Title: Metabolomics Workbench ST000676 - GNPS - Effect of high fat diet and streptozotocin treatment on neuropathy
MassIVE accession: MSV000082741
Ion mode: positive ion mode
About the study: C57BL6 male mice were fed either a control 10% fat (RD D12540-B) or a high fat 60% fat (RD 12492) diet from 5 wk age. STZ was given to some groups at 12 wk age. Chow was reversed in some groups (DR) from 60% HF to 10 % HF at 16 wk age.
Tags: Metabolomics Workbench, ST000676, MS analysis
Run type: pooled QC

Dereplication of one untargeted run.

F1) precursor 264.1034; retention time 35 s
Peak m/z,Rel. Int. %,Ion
91.055,19,C7H7+ (C7H11NO2S lost)
155.014,14,
247.079,100,C14H15O2S+ (NH3 lost)
Result: Composition C14H18NO2S+; not identified further. Class: Benzene and substituted derivatives.

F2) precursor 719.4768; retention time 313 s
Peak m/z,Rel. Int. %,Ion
184.072,39,C10H11NNaO+
185.077,7,
186.079,4,
219.175,36,C15H23O+
282.271,5,
283.289,4,
301.131,5,C18H18N2NaO+
301.147,14,C15H25O4S+
329.156,4,
441.298,12,
441.313,4,
496.278,5,
578.528,4,C40H68NO+ (C2NNaO3S lost)
604.531,54,C41H68N2O+•
604.558,24,
656.468,3,
661.483,6,C41H68NNaO2S+•
701.515,4,
702.403,3,
702.449,53,C42H65NNaO4S+ (NH3 lost)
702.509,9,
702.537,13,
702.578,4,
719.480,100,precursor
Result: Level 4: C42H68N2NaO4S+.

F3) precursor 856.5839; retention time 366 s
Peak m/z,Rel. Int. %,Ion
184.073,13,C5H15NO4P+
357.068,1,C22H14O3P+
358.067,1,
374.088,1,
375.094,1,
449.112,1,
769.469,1,
856.584,100,precursor
Result: phosphatidylcholine; PC 42:9; C50H82NO8P; [M+H]+.

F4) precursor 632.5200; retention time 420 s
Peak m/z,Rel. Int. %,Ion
121.101,4,C9H13+
163.148,5,C12H19+
261.218,10,
311.258,11,C19H35O3+
335.258,35,C21H35O3+
337.274,50,C21H37O3+
339.294,5,
597.490,75,C39H65O4+ (H2O + NH3 lost)
615.450,5,
615.498,79,C39H67O5+ (NH3 lost)
632.525,100,precursor
Result: Ion C39H70NO5+, likely [M+NH4]+ of C39H66O5; structure open. Class: Glycerolipids.

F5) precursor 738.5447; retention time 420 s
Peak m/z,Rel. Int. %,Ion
184.074,1,C5H15NO4P+
280.301,1,C19H38N+
287.243,1,
293.285,1,C20H37O+
361.272,23,C23H37O3+
378.278,14,
597.521,8,C40H69O3+ (C2H8NO4P lost)
720.527,2,
736.190,2,
738.545,100,precursor
Result: Composition C42H77NO7P+; not identified further. Class: Glycerophospholipids.

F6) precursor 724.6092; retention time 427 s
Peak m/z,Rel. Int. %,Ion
164.011,1,
250.252,1,C17H32N+
252.276,1,
264.269,12,C18H34N+
266.282,1,
278.285,2,C19H36N+
279.271,1,
282.279,1,C18H36NO+
335.255,1,
337.280,1,
361.271,2,
364.259,2,C22H36O4+•
532.546,1,C36H70NO+ (C7H12O6 lost)
544.542,5,C37H70NO+ (C6H12O6 lost)
546.564,1,C37H72NO+ (C6H10O6 lost)
561.527,1,
562.555,4,C37H72NO2+ (C6H10O5 lost)
583.486,1,
583.510,2,
681.485,10,
724.607,100,precursor
Result: Composition C43H82NO7+; not identified further. Class: Sphingolipids.

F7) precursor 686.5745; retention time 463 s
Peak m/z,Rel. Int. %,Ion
149.022,4,
167.030,2,
205.078,2,
265.266,1,
279.155,3,
279.167,2,
295.240,5,
296.194,1,
311.251,2,
313.251,7,
337.274,4,C21H37O3+
339.289,33,C21H39O3+
355.081,1,
361.269,2,
365.296,1,
365.310,2,
387.291,17,C25H39O3+
389.307,2,C25H41O3+
391.285,14,C24H39O4+
537.483,2,
571.469,2,
589.482,1,C37H65O5+ (C6H11N lost)
651.537,21,C43H71O4+ (H2O + NH3 lost)
669.474,1,
669.553,30,
686.572,100,precursor
Result: Fragments are those of a diacylglycerol. Mass fits DG 18:1_22:5, C43H72O5, as [M+NH4]+.

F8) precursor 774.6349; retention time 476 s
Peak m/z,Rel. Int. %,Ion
184.073,17,C5H15NO4P+
633.580,11,C41H77O4+ (C3H12NO3P lost)
774.632,100,precursor
Result: [M+H]+ of PC O-36:1, C44H88NO7P.

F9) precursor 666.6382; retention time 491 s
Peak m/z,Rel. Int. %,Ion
264.269,15,C18H34N+
618.630,6,
630.617,18,C42H80NO2+ (2 H2O lost)
631.559,7,
648.626,100,C42H82NO3+ (H2O lost)
666.630,88,
Result: [M+H]+ of C42H83NO4. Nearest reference: Cer 42:1;O3; the fit is partial. Belongs to ceramide.

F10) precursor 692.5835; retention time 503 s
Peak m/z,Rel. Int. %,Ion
184.073,2,C9H12O4+•
263.236,2,C18H31O+
342.303,2,
390.309,2,
393.302,8,C24H41O4+
395.316,17,C24H43O4+
397.341,1,
407.309,2,
407.320,1,
419.323,1,
421.333,14,C26H45O4+
573.486,17,C37H65O4+ (C5H13NO2 lost)
577.506,5,C36H67NO4+•
577.530,6,
577.560,1,
587.450,1,
587.500,5,C38H67O4+ (C4H11NO2 lost)
587.539,1,C39H71O3+ (C3H7NO3 lost)
601.517,6,C39H69O4+ (C3H9NO2 lost)
632.657,1,
656.636,3,
657.538,2,
657.567,2,C42H75NO4+•
674.640,9,
674.673,1,
675.562,7,
675.594,2,
692.581,100,precursor
Result: Composition C42H78NO6+; not identified further. Class: Glycerolipids.

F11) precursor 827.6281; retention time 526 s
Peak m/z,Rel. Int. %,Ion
184.072,100,C5H15NO4P+
264.268,8,C18H34N+
265.273,6,
573.494,6,
629.593,11,
629.630,24,
646.643,10,
647.652,36,
665.656,8,C42H85N2O3+ (C4H3O5P lost)
666.667,7,
686.603,26,
767.495,7,
768.590,7,C44H83NO7P+ (C2H5NO lost)
792.663,6,
809.633,9,
809.680,39,
809.710,97,
810.591,16,
810.624,8,
810.693,7,
Result: Composition C46H88N2O8P+; not identified further. Class: Glycerophospholipids.

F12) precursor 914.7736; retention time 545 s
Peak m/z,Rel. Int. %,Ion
597.489,9,C39H65O4+
599.505,10,C39H67O4+
601.514,9,
856.705,5,C53H94NO7+ (C4H10 lost)
879.740,100,C57H99O6+ (H2O + NH3 lost)
914.777,58,precursor
Result: Ion C57H104NO7+, likely [M+NH4]+ of C57H100O7; structure open. Class: Glycerolipids.

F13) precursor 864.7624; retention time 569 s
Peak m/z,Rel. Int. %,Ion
519.439,11,C33H59O4+
543.444,5,
545.459,8,
549.490,19,C35H65O4+
551.502,14,C35H67O4+
565.481,32,C35H65O5+
567.442,17,
569.456,16,
577.518,35,C37H69O4+
591.498,100,C37H67O5+
593.512,17,C37H69O5+
597.486,51,
599.504,16,
619.532,7,C39H71O5+
621.491,6,
847.699,29,
Result: Best ion formula, uncertain: C53H102NO7+.

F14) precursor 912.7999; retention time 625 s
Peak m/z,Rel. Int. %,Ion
563.508,2,C39H65NO+•
587.510,1,
589.520,4,C38H69O4+
591.535,2,C38H71O4+
599.501,8,C39H67O4+
601.518,4,C39H69O4+
603.542,2,
607.867,2,
608.861,5,
609.865,5,
610.873,4,
611.880,2,
612.886,2,
613.516,11,C40H69O4+
613.892,1,
615.535,16,C40H71O4+
617.549,3,C40H73O4+
625.516,3,C41H69O4+
627.530,3,
639.533,3,C42H71O4+
877.778,1,
894.862,1,
895.767,14,
912.800,100,precursor
Result: Composition C58H106NO6+; not identified further. Class: Glycerolipids.

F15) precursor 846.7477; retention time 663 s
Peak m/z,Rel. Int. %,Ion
184.073,4,C9H12O4+•
547.474,11,C35H63O4+
549.486,18,C35H65O4+
551.503,1,C35H67O4+
573.486,18,C37H65O4+
575.503,25,C37H67O4+
601.519,4,C39H69O4+
661.614,13,C43H81O4+ (C10H19NO2 lost)
788.606,2,
829.725,5,C53H97O6+ (NH3 lost)
846.751,100,precursor
Result: Ion C53H100NO6+, likely [M+NH4]+ of C53H96O6; structure open. Class: Glycerolipids.
